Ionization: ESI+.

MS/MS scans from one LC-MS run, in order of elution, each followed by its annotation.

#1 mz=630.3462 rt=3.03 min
main peaks [over 25%] | 86.097 [C5H12N+] 70.066 [C4H8N+] 72.081 [C4H10N+] 315.128 [C11H23O10+]
other peaks [up to 25%] | 187.071 [C7H11N2O4+] 159.076 [C6H11N2O3+] 84.081 [C5H10N+] 258.108 [C10H16N3O5+] 228.098 171.113 [C8H15N2O2+] 143.118 [C7H15N2O+] 120.081 [C8H10N+] 157.133 [C8H17N2O+] 201.123 [C9H17N2O3+] 242.149 110.071 [C5H8N3+] 136.076 [C8H10NO+] 185.129 [C9H17N2O2+] 129.102 [C6H13N2O+] 255.134 [C12H19N2O4+] 203.140 [C9H19N2O3+] 116.071 [C5H10NO2+]
ID: C27H48N7O10+; most likely C27H47N7O10 as [M+H]+. No structure assigned. (p = 0.90)

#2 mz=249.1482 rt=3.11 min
main peaks [over 25%] | 249.148 [C15H21O3+ precursor] 177.091 [C11H13O2+ (C4H8O lost)]
other peaks [up to 25%] | 231.139 [C15H19O2+ (H2O lost)] 131.086 [C10H11+] 213.149 81.070 [C6H9+] 95.086 [C7H11+] 91.054 [C7H7+] 84.081 93.070 [C7H9+] 113.096 [C7H13O+] 105.070 [C8H9+] 143.086 [C11H11+] 79.055 [C6H7+] 153.128 [C10H17O+ (C5H4O2 lost)] 195.139 121.101 [C9H13+] 185.133 [C14H17+ (CH2O2 + H2O lost)] 133.101 [C10H13+] 107.085 [C8H11+] 119.086 [C9H11+] 67.055 [C5H7+]
ID: The ion is best explained as C15H21O3+.

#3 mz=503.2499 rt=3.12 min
main peaks [over 25%] | 503.250 [C25H35N4O7+ precursor] 114.103 [C5H12N3+] 72.081 [C4H10N+] 86.096 [C5H12N+] 131.129 [C5H15N4+] 70.065 [C4H8N+] 327.123 [C19H19O5+]
other peaks [up to 25%] | 137.060 [C8H9O2+] 187.108 [C8H15N2O3+] 120.081 [C8H10N+] 97.076 [C5H9N2+] 84.081 [C5H10N+] 140.068 285.112 [C17H17O4+] 60.056 345.134 [C19H21O6+] 355.119 [C20H19O6+] 444.203 [C24H30NO7+ (CH5N3 lost)] 110.071 [C5H8N3+] 159.092 [C10H11N2+] 129.102 [C6H13N2O+] 130.086 [C6H12NO2+]
ID: C25H35N4O7+; most likely C25H34N4O7 as [M+H]+. No structure assigned. (p = 0.94)

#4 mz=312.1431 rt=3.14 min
main peaks [over 25%] | 124.076 [C7H10NO+] 166.086 [C9H12NO2+]
other peaks [up to 25%] | 294.133 [C15H20NO5+ (H2O lost)] 138.091 [C8H12NO+] 312.145 [C15H22NO6+ precursor] 234.112 [C13H16NO3+ (C2H6O3 lost)] 276.123 [C15H18NO4+ (2 H2O lost)] 248.128 [C14H18NO3+ (CH2O2 + H2O lost)] 84.081 [C5H10N+] 107.049 [C7H7O+] 283.096 206.118 [C12H16NO2+] 110.060 [C6H8NO+] 120.081 [C8H10N+] 81.070 96.081 294.179 126.091 125.080 194.118 252.123 184.098
ID: Ion formula C15H22NO6+; adduct and structure open. (p = 0.99)

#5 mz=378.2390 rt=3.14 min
main peaks [over 25%] | 86.097 [C5H12N+] 185.165 [C10H21N2O+] 72.081 [C4H10N+] 213.160 [C11H21N2O2+]
other peaks [up to 25%] | 120.081 [C8H10N+] 166.086 [C9H12NO2+] 279.170 [C15H23N2O3+ (C5H9NO lost)] 186.168 378.237 [C20H32N3O4+ precursor] 55.055 89.060 110.071 87.100 70.065 95.086 81.070 214.164 84.081 69.034 67.055 73.084 83.049
ID: C20H32N3O4+; most likely C20H31N3O4 as [M+H]+. No structure assigned. Likely class: Polypeptides. (p = 0.99).
Possible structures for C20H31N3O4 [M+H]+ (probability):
  Ile-Val-Phe, CCC(C)C(N)C(=O)NC(C(=O)NC(Cc1ccccc1)C(=O)O)C(C)C 0.44
  Leu-Val-Phe, CC(C)CC(N)C(=O)NC(C(=O)NC(Cc1ccccc1)C(=O)O)C(C)C 0.04
  Val-Ile-Phe, CCC(C)C(NC(=O)C(N)C(C)C)C(=O)NC(Cc1ccccc1)C(=O)O 0.03
  other 0.49

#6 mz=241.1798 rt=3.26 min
main peaks [over 25%] | 95.086 [C7H11+] 121.101 [C9H13+] 187.148 [C14H19+ (3 H2O lost)] 81.070 [C6H9+] 223.170 [C14H23O2+ (H2O lost)] 109.101 [C8H13+] 107.086 [C8H11+] 177.164 [C13H21+ (CH2O2 + H2O lost)] 93.070 [C7H9+] 67.055 [C5H7+] 205.159 [C14H21O+ (2 H2O lost)] 163.148 [C12H19+ (C2H6O3 lost)] 135.117 [C10H15+]
other peaks [up to 25%] | 145.101 [C11H13+ (C3H12O3 lost)] 131.086 [C10H11+] 149.096 69.070 [C5H9+] 113.060 [C6H9O2+] 195.174 [C13H23O+ (CH2O2 lost)] 105.070 [C8H9+] 119.086 [C9H11+] 71.050 [C4H7O+]
ID: Ion formula C14H25O3+; adduct and structure open. (p = 1.00)

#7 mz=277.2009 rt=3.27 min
main peaks [over 25%] | 95.086 [C7H11+] 121.101 [C9H13+] 187.148 [C14H19+ (H10O5 lost)] 223.170 [C14H23O2+ (3 H2O lost)] 81.070 [C6H9+] 177.164 [C13H21+] 109.101 [C8H13+] 205.159 [C14H21O+ (H8O4 lost)] 107.086 [C8H11+] 93.070 [C7H9+] 135.117 [C10H15+] 67.055 [C5H7+] 163.148 [C12H19+] 145.101 [C11H13+] 131.086 [C10H11+]
other peaks [up to 25%] | 119.086 [C9H11+] 71.049 [C4H7O+] 113.060 [C6H9O2+] 69.070 [C5H9+] 149.096 [C10H13O+] 79.054 [C6H7+] 133.101 [C10H13+]
ID: C14H29O5+; most likely C14H28O5 as [M+H]+. No structure assigned. (p = 1.00)

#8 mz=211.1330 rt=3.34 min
main peaks [over 25%] | 147.117 [C11H15+ (CH2O2 + H2O lost)] 126.091 83.086 [C6H11+] 81.070 [C6H9+] 105.070 [C8H9+] 119.086 [C9H11+ (C3H8O3 lost)] 193.123 [C12H17O2+ (H2O lost)] 124.076 91.054 [C7H7+] 123.117 [C9H15+ (C3H4O3 lost)] 194.118 133.101 [C10H13+ (C2H6O3 lost)] 55.055 [C4H7+] 157.102 [C12H13+ (3 H2O lost)] 175.112 [C12H15O+ (2 H2O lost)] 170.154 81.034 [C5H5O+] 121.101 [C9H13+ (C3H6O3 lost)] 149.060 [C9H9O2+ (C3H10O lost)]
other peaks [up to 25%] | 95.086 [C7H11+] 165.128 [C11H17O+ (CH2O2 lost)] 67.055 [C5H7+]
ID: Ion formula C12H19O3+; adduct and structure open. (p = 1.00)

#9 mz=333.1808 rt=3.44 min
main peaks [over 25%] | 209.105 [C11H15NO3+•] 210.112 [C11H16NO3+] 333.181 [C18H25N2O4+ precursor] 180.102 [C10H14NO2+]
other peaks [up to 25%] | 130.065 [C9H8N+] 164.107 [C10H14NO+] 194.082 [C10H12NO3+] 301.154 [C17H21N2O3+ (CH4O lost)] 131.049 [C9H7O+] 149.060 [C9H9O2+] 126.091 [C7H12NO+] 255.112 [C15H15N2O2+ (C3H10O2 lost)] 150.092 [C9H12NO+] 84.081 [C5H10N+] 81.070 [C6H9+] 95.086 [C7H11+] 91.054 [C7H7+] 152.071 [C8H10NO2+] 120.081 [C8H10N+] 188.071 [C11H10NO2+] 185.129 86.097
ID: Level 4: C18H24N2O4 | [M+H]+.

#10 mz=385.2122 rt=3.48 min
main peaks [over 25%] | 220.134 [C13H18NO2+] 237.160 [C13H21N2O2+] 72.081 [C4H10N+] 385.213 [C22H29N2O4+ precursor] 149.060 [C9H9O2+]
other peaks [up to 25%] | 121.065 [C8H9O+] 221.137 219.150 [C13H19N2O+] 238.163 107.049 367.201 150.063 178.086 73.084 89.107
ID: Ion formula C22H29N2O4+; adduct and structure open. (p = 0.98)

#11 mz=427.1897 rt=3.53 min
main peaks [over 25%] | 121.065 [C8H9O+] 220.097 [C12H14NO3+] 297.126 [C14H21N2O3S+] 149.075 [C5H13N2OS+] 409.179 [C20H29N2O5S+ (H2O lost)]
other peaks [up to 25%] | 150.091 [C9H12NO+] 178.086 [C10H12NO2+] 261.127 132.048 [C5H10NOS+] 102.037 [C4H8NS+] 131.064 [C5H11N2S+] 114.037 [C5H8NS+] 298.129 221.100 120.081 [C8H10N+] 86.097 [C5H12N+] 184.097 122.068 159.058 142.086 78.037 110.071
ID: C20H31N2O6S+; most likely C20H30N2O6S as [M+H]+. No structure assigned. Likely class: Fatty Acyls. (p = 0.96)

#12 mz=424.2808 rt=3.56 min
main peaks [over 25%] | 424.280 [C22H38N3O5+ precursor] 110.071 [C5H8N3+] 156.077 [C6H10N3O2+]
other peaks [up to 25%] | 378.275 [C21H36N3O3+ (CH2O2 lost)] 311.081 353.248 [C22H31N3O+•] 95.085 [C7H11+] 84.081 [C5H10N+] 86.096 [C5H12N+] 114.066 [C4H8N3O+] 74.071 335.237 [C22H29N3+•] 95.060 [C5H7N2+] 112.087 [C5H10N3+] 70.066 [C4H8N+] 72.081 [C4H10N+] 105.070 [C8H9+] 100.075 [C5H10NO+] 81.070 [C6H9+] 67.054 [C5H7+] 109.101 [C8H13+] 107.085 [C8H11+]
ID: C22H38N3O5+; most likely C22H37N3O5 as [M+H]+. No structure assigned. Likely class: Carboxylic acids and derivatives. (p = 0.91).
Possible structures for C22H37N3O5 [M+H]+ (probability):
  O=C(O)CCCCCCCCCCCCCCC(=O)NC(Cc1cnc[nH]1)C(=O)O (in silico) 0.21
  other 0.79

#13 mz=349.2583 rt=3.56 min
main peaks [over 25%] | 121.101 [C9H13+] 277.216 [C18H29O2+ (H8O4 lost)] 142.086 135.117 [C10H15+] 95.086 [C7H11+] 81.070 [C6H9+] 219.116 93.070 [C7H9+] 67.055 [C5H7+] 107.086 [C8H11+] 295.227 [C18H31O3+ (3 H2O lost)] 109.101 [C8H13+] 259.205 [C18H27O+ (H10O5 lost)] 71.049 [C4H7O+] 149.133 [C11H17+] 331.168 149.075 139.112 [C9H15O+]
other peaks [up to 25%] | 79.054 [C6H7+] 119.086 [C9H11+] 147.117 [C11H15+] 133.101 [C10H13+]
ID: C18H37O6+; most likely C18H36O6 as [M+H]+. No structure assigned. (p = 0.98).
Possible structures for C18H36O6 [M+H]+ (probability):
  9,10,12,13-Tetrahydroxyoctadecanoic acid, CCCCCC(O)C(O)CC(O)C(O)CCCCCCCC(=O)O 0.10
  Tetrasclerol E, CCCC(O)C(O)CCC(O)C(O)CCCCCCCCC(=O)O 0.04
  other 0.86

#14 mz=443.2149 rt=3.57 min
main peaks [over 25%] | 177.055 [C10H9O3+] 267.170 [C14H23N2O3+]
other peaks [up to 25%] | 145.029 [C9H5O2+] 250.144 [C14H20NO3+] 72.081 148.112 86.096 407.203 84.081 178.058 137.060 70.065 120.081 206.119 248.067 114.066 95.049 268.173 107.086 81.070 95.086 93.070
ID: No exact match. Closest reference: Diferuloyl putrescine, COc1cc(C=CC(=O)NCCCCNC(=O)C=Cc2ccc(O)c(OC)c2)ccc1O ([M+H]+ 441.2020), shifted by +2.0157 (+H2). Formula C24H30N2O6, [M+H]+. The scaffold is a hypothesis.

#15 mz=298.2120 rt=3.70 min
main peaks [over 25%] | 280.202 [C15H26N3O2+ (H2O lost)] 114.066 [C4H8N3O+] 298.212 [C15H28N3O3+ precursor]
other peaks [up to 25%] | 283.157 252.208 [C14H26N3O+ (CH2O2 lost)] 121.065 [C8H9O+] 210.185 [C13H24NO+ (C2H4N2O2 lost)] 281.204 81.070 [C6H9+] 93.070 [C7H9+] 182.191 [C12H24N+] 268.133 121.101 228.196 135.117 263.165 95.086 87.044 84.081 133.101 109.101 284.161
ID: Ion C15H28N3O3+; neutral C15H27N3O3, RDBE 4; structure open.

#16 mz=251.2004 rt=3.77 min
main peaks [over 25%] | 81.070 [C6H9+] 95.085 [C7H11+] 67.055 [C5H7+] 109.101 [C8H13+] 251.200 [C16H27O2+ precursor] 123.117 [C9H15+] 107.086 [C8H11+] 121.101 [C9H13+] 93.070 [C7H9+]
other peaks [up to 25%] | 135.117 [C10H15+] 105.070 [C8H9+] 81.034 [C5H5O+] 69.070 [C5H9+] 133.101 [C10H13+] 187.149 [C14H19+ (C2H8O2 lost)] 119.086 [C9H11+] 131.086 [C10H11+] 135.080 [C9H11O+] 233.154 215.180 [C16H23+ (2 H2O lost)] 147.117 [C11H15+] 149.133 [C11H17+]
ID: Ion formula C16H27O2+; adduct and structure open. (p = 1.00)

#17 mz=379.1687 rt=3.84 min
main peaks [over 25%] | 379.169 [C19H27N2O4S+ precursor] 159.059 [C6H11N2OS+] 91.054 [C7H7+]
other peaks [up to 25%] | 142.086 [C7H12NO2+] 99.055 [C4H7N2O+] 184.097 [C9H14NO3+] 88.022 [C3H6NS+] 132.048 [C5H10NOS+] 261.127 [C11H21N2O3S+] 175.054 114.037 [C5H8NS+] 81.070 [C6H9+] 95.086 [C7H11+] 124.076 [C7H10NO+] 109.101 [C8H13+] 243.117 [C11H19N2O2S+] 277.100 [C14H17N2O2S+] 127.075 [C7H11O2+] 95.049 [C6H7O+] 85.065 [C5H9O+] 69.070 [C5H9+] 130.086 [C6H12NO2+]
ID: Ion formula C19H27N2O4S+; adduct and structure open. (p = 0.91).
Possible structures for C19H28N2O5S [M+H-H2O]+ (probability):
  CC(C)(CO)C(O)C(=O)NCCC(=O)NCCSC(=O)Cc1ccccc1 (in silico) 0.13
  other 0.87

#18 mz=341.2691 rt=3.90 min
main peaks [over 25%] | 95.086 [C7H11+] 81.070 [C6H9+] 121.101 [C9H13+] 109.101 [C8H13+] 123.117 [C9H15+] 93.070 [C7H9+] 111.081 [C7H11O+] 107.085 [C8H11+] 135.117 [C10H15+] 69.070 [C5H9+] 83.086 [C6H11+] 149.133 [C11H17+] 105.070 [C8H9+] 305.246 [C20H33O2+ (2 H2O lost)] 133.101 [C10H13+] 137.096 [C9H13O+]
other peaks [up to 25%] | 145.101 [C11H13+] 109.065 [C7H9O+] 67.055 [C5H7+] 137.132 [C10H17+] 119.086 [C9H11+] 325.168
ID: C20H37O4+; most likely C20H36O4 as [M+H]+. No structure assigned. (p = 0.82)

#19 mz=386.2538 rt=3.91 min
main peaks [over 25%] | 81.070 [C6H9+] 109.065 [C7H9O+] 107.085 [C8H11+] 117.070 [C9H9+] 95.085 [C7H11+] 93.070 [C7H9+] 119.086 [C9H11+] 105.070 [C8H9+] 131.086 [C10H11+] 133.101 [C10H13+] 161.096 [C11H13O+] 145.101 [C11H13+] 91.054 [C7H7+] 109.101 [C8H13+] 121.101 [C9H13+] 147.117 [C11H15+] 159.117 [C12H15+] 67.055 [C5H7+] 151.112 [C10H15O+] 69.070 [C5H9+] 315.195 [C20H27O3+ (H9NO3 lost)] 220.133
ID: Ion formula C20H36NO6+; adduct and structure open. (p = 0.99)

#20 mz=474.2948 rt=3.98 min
main peaks [over 25%] | 474.296 [C26H40N3O5+ precursor] 110.071 [C5H8N3+]
other peaks [up to 25%] | 156.077 [C6H10N3O2+] 429.274 [C25H37N2O4+ (CH3NO lost)] 95.086 [C7H11+] 84.081 [C5H10N+] 133.101 [C10H13+] 81.070 [C6H9+] 428.292 [C25H38N3O3+ (CH2O2 lost)] 86.096 [C5H12N+] 107.086 [C8H11+] 447.347 95.061 [C5H7N2+] 105.070 [C8H9+] 121.101 [C9H13+] 159.117 [C12H15+] 93.070 [C7H9+] 69.071 [C5H9+] 145.101 [C11H13+] 157.101 [C12H13+] 118.087 [C5H12NO2+] 67.054 [C5H7+]
ID: Ion formula C26H40N3O5+; adduct and structure open. (p = 0.97)

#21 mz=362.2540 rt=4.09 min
main peaks [over 25%] | 291.195 [C18H27O3+ (H9NO3 lost)] 156.102 [C8H14NO2+] 273.185 [C18H25O2+ (H11NO4 lost)] 121.101 [C9H13+] 309.206 [C18H29O4+ (2 H2O + NH3 lost)] 203.128 [C10H19O4+] 233.132 139.112 [C9H15O+] 211.133 125.096 [C8H13O+] 81.070 [C6H9+] 345.185 97.101 [C7H13+] 149.075 189.113 [C9H17O4+]
other peaks [up to 25%] | 95.086 [C7H11+] 193.122 [C12H17O2+] 93.070 [C7H9+] 107.086 [C8H11+] 119.086 [C9H11+] 255.175 69.070 [C5H9+]
ID: Ion formula C18H36NO6+; adduct and structure open. (p = 1.00)

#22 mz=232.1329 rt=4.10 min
main peaks [over 25%] | 204.139 [C13H18NO+ (CO lost)]
other peaks [up to 25%] | 232.134 [C14H18NO2+ precursor] 176.107 [C11H14NO+ (C3H4O lost)] 189.115 205.142 156.102 [C8H14NO2+ (C6H4 lost)] 162.092 134.060 175.100 161.085 160.075 110.102 135.117 217.110 149.075 186.131 174.128 214.044
ID: Ion formula C14H18NO2+; adduct and structure open. (p = 1.00)

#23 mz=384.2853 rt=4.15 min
main peaks [over 25%] | 384.286 [C20H38N3O4+ precursor] 74.072
other peaks [up to 25%] | 198.160 [C10H20N3O+] 211.134 [C12H19O3+] 100.112 [C6H14N+] 293.211 [C18H29O3+ (C2H9N3O lost)] 95.086 [C7H11+] 84.081 [C5H10N+] 107.086 [C8H11+] 93.070 [C7H9+] 81.070 [C6H9+] 255.114 366.276 [C20H36N3O3+ (H2O lost)] 121.101 [C9H13+] 365.270 149.096 [C10H13O+] 145.101 [C11H13+] 147.117 [C11H15+] 121.066 [C8H9O+] 270.183 135.116 [C10H15+] 114.066 [C4H8N3O+]
ID: Best ion formula, uncertain: C20H38N3O4+. (p = 0.50)

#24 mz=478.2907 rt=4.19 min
main peaks [over 25%] | 104.107 [C5H14NO+] 184.074 [C5H15NO4P+]
other peaks [up to 25%] | 84.081 [C5H10N+] 86.097 [C5H12N+] 81.070 [C6H9+] 95.086 [C7H11+] 69.070 [C5H9+] 231.149 121.102 [C9H13+] 105.071 [C8H9+] 107.085 [C8H11+] 159.117 [C12H15+] 109.101 [C8H13+] 125.097 [C8H13O+] 119.086 [C9H11+] 110.072 335.238 124.043 360.304 93.070 91.054 328.309
ID: Level 3: LPC 15:2 | C23H44NO7P | [M+H]+.

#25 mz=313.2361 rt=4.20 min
main peaks [over 25%] | 81.070 [C6H9+] 95.086 [C7H11+] 277.216 [C18H29O2+ (2 H2O lost)] 121.102 [C9H13+] 135.117 [C10H15+] 93.070 [C7H9+] 67.055 [C5H7+] 294.206 107.086 [C8H11+] 149.133 [C11H17+] 109.101 [C8H13+] 278.248 133.101 [C10H13+] 83.086 [C6H11+] 79.055 [C6H7+] 105.070 [C8H9+] 55.055 [C4H7+] 147.117 [C11H15+] 161.133 [C12H17+] 69.070 [C5H9+]
other peaks [up to 25%] | 91.054 [C7H7+] 111.081 [C7H11O+]
ID: Ion formula C18H33O4+; adduct and structure open. (p = 1.00)
